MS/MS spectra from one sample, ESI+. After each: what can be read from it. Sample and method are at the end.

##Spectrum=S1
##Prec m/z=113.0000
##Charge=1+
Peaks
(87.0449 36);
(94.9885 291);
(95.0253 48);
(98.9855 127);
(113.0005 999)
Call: Likely formula CH5O4P ([M+H]+, ion CH6O4P+). Retention time: 62 s.
Possible structures for CH5O4P [M+H]+ (probability): Methyl dihydrogen phosphate, COP(=O)(O)O, p=0.51; (Hydroxymethyl)phosphonic acid, O=P(O)(O)CO, p=0.14; something else, p=0.35
Peaks: 94.9885 CH4O3P+; 113.0005 CH6O4P+ (precursor)

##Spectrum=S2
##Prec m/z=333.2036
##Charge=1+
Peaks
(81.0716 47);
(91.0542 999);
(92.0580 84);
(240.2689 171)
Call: Likely formula C18H30O4 ([M+Na]+, ion C18H30NaO4+). Retention time: 206 s.
Peaks: 91.0542 C7H7+

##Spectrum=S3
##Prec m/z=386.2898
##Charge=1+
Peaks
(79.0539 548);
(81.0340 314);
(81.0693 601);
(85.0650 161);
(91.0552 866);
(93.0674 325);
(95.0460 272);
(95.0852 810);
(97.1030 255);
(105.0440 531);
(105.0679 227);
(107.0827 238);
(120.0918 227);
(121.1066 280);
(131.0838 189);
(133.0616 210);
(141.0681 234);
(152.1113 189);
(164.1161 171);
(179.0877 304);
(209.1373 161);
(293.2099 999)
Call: Ion formula C21H40NO5+; adduct and structure open. Retention time: 227 s.
Possible structures for C21H36O5 [M+NH4]+ (probability): Carboprost, CCCCCC(C)(O)C=CC1C(O)CC(O)C1CC=CCCCC(=O)O, p=0.22; something else, p=0.78
Peaks: 79.0539 C6H7+; 81.0340 C5H5O+; 81.0693 C6H9+; 85.0650 C5H9O+; 91.0552 C7H7+; 95.0852 C7H11+; 209.1373 C9H21O5+; 293.2099 C18H29O3+

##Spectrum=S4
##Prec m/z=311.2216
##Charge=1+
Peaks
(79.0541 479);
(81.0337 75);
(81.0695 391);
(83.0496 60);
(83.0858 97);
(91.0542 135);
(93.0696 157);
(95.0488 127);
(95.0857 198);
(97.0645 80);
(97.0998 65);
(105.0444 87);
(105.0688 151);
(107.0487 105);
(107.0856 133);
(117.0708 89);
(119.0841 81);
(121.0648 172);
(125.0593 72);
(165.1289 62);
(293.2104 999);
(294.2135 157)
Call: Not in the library, but it fragments like 8-[3-oxo-2-[(E)-pent-2-enyl]cyclopenten-1-yl]octanoic acid (CCC=CCC1=C(CCCCCCCC(=O)O)CCC1=O) offset by +18.0106 = +H2O. Ion formula C18H31O4+. The link is tentative. Retention time: 200 s.
Peaks: 79.0541 C6H7+; 81.0695 C6H9+; 91.0542 C7H7+; 93.0696 C7H9+; 95.0488 C6H7O+; 95.0857 C7H11+; 97.0645 C6H9O+; 107.0487 C7H7O+; 107.0856 C8H11+; 117.0708 C9H9+; 121.0648 C8H9O+; 125.0593 C7H9O2+; 293.2104 C18H29O3+

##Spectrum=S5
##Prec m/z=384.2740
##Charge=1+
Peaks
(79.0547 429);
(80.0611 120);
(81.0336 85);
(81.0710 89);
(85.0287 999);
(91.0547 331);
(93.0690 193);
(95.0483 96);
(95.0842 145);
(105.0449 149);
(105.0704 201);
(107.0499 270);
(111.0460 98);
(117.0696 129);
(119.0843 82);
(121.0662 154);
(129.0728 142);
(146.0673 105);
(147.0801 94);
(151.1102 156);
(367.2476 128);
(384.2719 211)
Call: Ion formula C21H38NO5+; adduct and structure open. Retention time: 169 s.
Peaks: 79.0547 C6H7+; 81.0336 C5H5O+; 85.0287 C4H5O2+; 91.0547 C7H7+; 93.0690 C7H9+; 95.0483 C6H7O+; 105.0704 C8H9+; 107.0499 C7H7O+; 117.0696 C9H9+; 147.0801 C10H11O+; 367.2476 C21H35O5+; 384.2719 C21H38NO5+ (precursor)

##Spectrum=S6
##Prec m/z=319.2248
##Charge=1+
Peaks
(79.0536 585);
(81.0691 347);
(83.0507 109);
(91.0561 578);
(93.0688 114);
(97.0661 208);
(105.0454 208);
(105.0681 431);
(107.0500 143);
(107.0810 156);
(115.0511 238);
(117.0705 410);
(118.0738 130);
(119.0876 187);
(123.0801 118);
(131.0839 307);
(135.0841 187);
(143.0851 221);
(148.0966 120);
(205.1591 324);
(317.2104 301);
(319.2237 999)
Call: Ion formula C18H32NaO3+; adduct and structure open. This ion alone may not settle the call. Retention time: 220 s.
Peaks: 79.0536 C6H7+; 81.0691 C6H9+; 107.0500 C7H7O+; 117.0705 C9H9+; 123.0801 C8H11O+; 143.0851 C11H11+; 205.1591 C14H21O+; 319.2237 C18H32NaO3+ (precursor)

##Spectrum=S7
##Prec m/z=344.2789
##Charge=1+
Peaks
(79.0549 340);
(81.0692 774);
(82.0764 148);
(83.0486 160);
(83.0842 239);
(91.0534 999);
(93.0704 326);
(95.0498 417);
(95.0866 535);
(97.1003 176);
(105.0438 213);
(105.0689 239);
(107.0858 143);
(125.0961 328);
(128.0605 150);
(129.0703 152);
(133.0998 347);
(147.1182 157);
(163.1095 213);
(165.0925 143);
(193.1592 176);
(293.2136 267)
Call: Ion formula C19H38NO4+; adduct and structure open. Retention time: 242 s.
Peaks: 79.0549 C6H7+; 81.0692 C6H9+; 83.0486 C5H7O+; 91.0534 C7H7+; 93.0704 C7H9+; 95.0498 C6H7O+; 97.1003 C7H13+; 105.0689 C8H9+; 107.0858 C8H11+; 125.0961 C8H13O+; 129.0703 C10H9+

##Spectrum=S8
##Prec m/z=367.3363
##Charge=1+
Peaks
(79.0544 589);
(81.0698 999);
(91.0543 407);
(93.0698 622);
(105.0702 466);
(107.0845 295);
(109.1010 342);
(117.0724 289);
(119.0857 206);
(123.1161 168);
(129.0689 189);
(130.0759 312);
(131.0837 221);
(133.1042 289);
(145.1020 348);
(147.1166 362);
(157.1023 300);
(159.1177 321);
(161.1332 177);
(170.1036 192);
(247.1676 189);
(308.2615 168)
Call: Ion formula C27H43+; adduct and structure open. Likely class: Steroids and steroid derivatives. Retention time: 257 s.
Possible structures (probability): cholest-5-ene-3beta,24-diol, CC(C)C(O)CCC(C)C1CCC2C3CC=C4CC(O)CCC4(C)C3CCC12C as [M+H-2H2O]+, p=0.13; 4beta-hydroxy-cholesterol (LMST01010014), CC(C)CCCC(C)C1CCC2C3CC=C4C(O)C(O)CCC4(C)C3CCC12C as [M+H-2H2O]+, p=0.09; CC(C)CCCC(C)C1CC=C2C3=C(CCC21C)C1(C)CC=CCC1CC3 as [M+H]+, p=0.07; CC(C)=CCCC(C)C1CCC2C3CC=C4C=CCCC4(C)C3CCC12C as [M+H]+, p=0.05; something else, p=0.66
Peaks: 79.0544 C6H7+; 81.0698 C6H9+; 91.0543 C7H7+; 93.0698 C7H9+; 105.0702 C8H9+; 107.0845 C8H11+; 109.1010 C8H13+; 119.0857 C9H11+; 123.1161 C9H15+; 129.0689 C10H9+; 145.1020 C11H13+; 147.1166 C11H15+; 159.1177 C12H15+; 161.1332 C12H17+

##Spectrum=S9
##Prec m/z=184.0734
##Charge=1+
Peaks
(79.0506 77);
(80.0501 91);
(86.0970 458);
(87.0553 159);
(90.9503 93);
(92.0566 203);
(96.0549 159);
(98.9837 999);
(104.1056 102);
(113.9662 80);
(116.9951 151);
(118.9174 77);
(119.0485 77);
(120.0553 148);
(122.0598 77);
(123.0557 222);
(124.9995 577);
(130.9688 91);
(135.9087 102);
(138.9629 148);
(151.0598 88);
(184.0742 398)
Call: Ion formula C5H15NO4P+; adduct and structure open. Likely class: Organic phosphoric acids and derivatives. May be an in-source fragment. Retention time: 26 s.
Peaks: 80.0501 C5H6N+; 86.0970 C5H12N+; 98.9837 H4O4P+; 124.9995 C2H6O4P+; 184.0742 C5H15NO4P+ (precursor)

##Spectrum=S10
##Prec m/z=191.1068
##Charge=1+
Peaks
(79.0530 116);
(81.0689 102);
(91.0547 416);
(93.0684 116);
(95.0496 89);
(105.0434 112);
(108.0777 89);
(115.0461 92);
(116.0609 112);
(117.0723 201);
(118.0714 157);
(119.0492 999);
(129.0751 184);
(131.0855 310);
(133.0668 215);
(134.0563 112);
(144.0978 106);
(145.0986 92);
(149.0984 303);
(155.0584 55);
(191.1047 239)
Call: Ion formula C12H15O2+; adduct and structure open. Retention time: 180 s.
Peaks: 81.0689 C6H9+; 91.0547 C7H7+; 95.0496 C6H7O+; 119.0492 C8H7O+; 131.0855 C10H11+; 191.1047 C12H15O2+ (precursor)

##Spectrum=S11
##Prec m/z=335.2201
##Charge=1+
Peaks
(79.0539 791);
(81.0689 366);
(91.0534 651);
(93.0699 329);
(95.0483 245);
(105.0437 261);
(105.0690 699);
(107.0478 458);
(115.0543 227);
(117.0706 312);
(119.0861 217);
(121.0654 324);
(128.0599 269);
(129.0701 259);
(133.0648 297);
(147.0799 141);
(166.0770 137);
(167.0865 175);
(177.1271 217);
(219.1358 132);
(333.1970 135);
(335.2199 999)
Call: Ion formula C20H31O4+; adduct and structure open. Retention time: 191 s.
Peaks: 79.0539 C6H7+; 81.0689 C6H9+; 91.0534 C7H7+; 93.0699 C7H9+; 95.0483 C6H7O+; 105.0690 C8H9+; 115.0543 C9H7+; 117.0706 C9H9+; 119.0861 C9H11+; 121.0654 C8H9O+; 129.0701 C10H9+; 133.0648 C9H9O+; 147.0799 C10H11O+; 166.0770 C13H10+•; 167.0865 C13H11+; 177.1271 C12H17O+; 335.2199 C20H31O4+ (precursor)

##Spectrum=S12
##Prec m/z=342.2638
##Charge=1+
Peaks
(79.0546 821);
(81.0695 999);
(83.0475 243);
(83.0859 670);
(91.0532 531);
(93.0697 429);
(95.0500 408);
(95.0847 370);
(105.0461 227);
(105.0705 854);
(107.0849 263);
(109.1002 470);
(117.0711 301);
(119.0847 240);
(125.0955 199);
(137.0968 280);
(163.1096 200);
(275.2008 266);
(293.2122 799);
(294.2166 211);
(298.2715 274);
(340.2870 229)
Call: Ion formula C19H36NO4+; adduct and structure open. Retention time: 228 s.
Peaks: 79.0546 C6H7+; 81.0695 C6H9+; 83.0859 C6H11+; 91.0532 C7H7+; 93.0697 C7H9+; 95.0500 C6H7O+; 95.0847 C7H11+; 105.0705 C8H9+; 107.0849 C8H11+; 109.1002 C8H13+; 119.0847 C9H11+; 125.0955 C8H13O+; 137.0968 C9H13O+; 275.2008 C18H27O2+; 293.2122 C18H29O3+

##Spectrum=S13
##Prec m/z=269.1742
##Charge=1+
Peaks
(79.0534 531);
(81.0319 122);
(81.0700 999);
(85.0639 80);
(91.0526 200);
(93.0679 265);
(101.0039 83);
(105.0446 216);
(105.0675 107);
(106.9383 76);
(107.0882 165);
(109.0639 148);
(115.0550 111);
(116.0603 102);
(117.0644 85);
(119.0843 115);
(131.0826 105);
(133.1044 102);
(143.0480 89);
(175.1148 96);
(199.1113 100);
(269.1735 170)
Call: Ion formula C15H25O4+; adduct and structure open. Retention time: 184 s.
Peaks: 79.0534 C6H7+; 81.0700 C6H9+; 85.0639 C5H9O+; 109.0639 C7H9O+; 115.0550 C9H7+; 199.1113 C14H15O+; 269.1735 C15H25O4+ (precursor)

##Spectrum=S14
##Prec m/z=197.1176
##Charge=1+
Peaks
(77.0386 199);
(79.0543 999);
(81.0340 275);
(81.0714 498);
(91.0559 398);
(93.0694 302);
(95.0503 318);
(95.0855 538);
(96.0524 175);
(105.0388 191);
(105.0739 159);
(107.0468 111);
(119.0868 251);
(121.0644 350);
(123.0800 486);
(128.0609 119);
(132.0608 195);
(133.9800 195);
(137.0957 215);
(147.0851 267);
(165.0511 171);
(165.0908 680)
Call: Ion formula C11H17O3+; adduct and structure open. Retention time: 168 s.
Peaks: 77.0386 C6H5+; 79.0543 C6H7+; 81.0340 C5H5O+; 93.0694 C7H9+; 95.0855 C7H11+; 121.0644 C8H9O+; 123.0800 C8H11O+; 137.0957 C9H13O+; 165.0908 C10H13O2+

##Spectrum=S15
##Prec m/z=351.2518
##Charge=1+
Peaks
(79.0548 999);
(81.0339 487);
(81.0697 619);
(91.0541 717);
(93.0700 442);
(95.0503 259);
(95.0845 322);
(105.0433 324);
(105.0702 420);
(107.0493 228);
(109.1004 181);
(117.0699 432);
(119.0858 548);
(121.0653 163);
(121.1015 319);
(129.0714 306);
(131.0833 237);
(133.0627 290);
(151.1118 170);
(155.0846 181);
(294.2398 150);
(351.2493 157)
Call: Ion formula C21H35O4+; adduct and structure open. Retention time: 204 s.
Peaks: 79.0548 C6H7+; 81.0339 C5H5O+; 81.0697 C6H9+; 91.0541 C7H7+; 93.0700 C7H9+; 95.0845 C7H11+; 105.0702 C8H9+; 107.0493 C7H7O+; 109.1004 C8H13+; 117.0699 C9H9+; 119.0858 C9H11+; 121.0653 C8H9O+; 121.1015 C9H13+; 151.1118 C10H15O+; 155.0846 C12H11+; 351.2493 C21H35O4+ (precursor)

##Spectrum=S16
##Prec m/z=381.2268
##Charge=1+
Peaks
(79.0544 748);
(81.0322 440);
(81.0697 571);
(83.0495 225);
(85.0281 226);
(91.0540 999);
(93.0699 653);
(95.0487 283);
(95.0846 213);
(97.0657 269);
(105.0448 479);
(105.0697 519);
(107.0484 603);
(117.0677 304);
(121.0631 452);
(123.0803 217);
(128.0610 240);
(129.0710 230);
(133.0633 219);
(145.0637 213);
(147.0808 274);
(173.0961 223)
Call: Ion formula C21H33O6+; adduct and structure open. Retention time: 174 s.
Peaks: 79.0544 C6H7+; 81.0697 C6H9+; 83.0495 C5H7O+; 85.0281 C4H5O2+; 91.0540 C7H7+; 93.0699 C7H9+; 95.0487 C6H7O+; 95.0846 C7H11+; 97.0657 C6H9O+; 105.0697 C8H9+; 107.0484 C7H7O+; 123.0803 C8H11O+; 147.0808 C10H11O+; 173.0961 C12H13O+

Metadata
Organism or sample type: Mus musculus
Mass spectrometer: maXis
Preparation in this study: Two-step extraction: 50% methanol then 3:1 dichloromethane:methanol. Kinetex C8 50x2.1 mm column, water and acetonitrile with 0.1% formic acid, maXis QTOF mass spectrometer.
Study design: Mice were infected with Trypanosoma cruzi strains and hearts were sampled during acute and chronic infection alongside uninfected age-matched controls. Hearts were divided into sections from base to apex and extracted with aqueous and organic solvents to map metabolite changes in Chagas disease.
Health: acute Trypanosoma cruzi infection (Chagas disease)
Material: heart tissue
Study: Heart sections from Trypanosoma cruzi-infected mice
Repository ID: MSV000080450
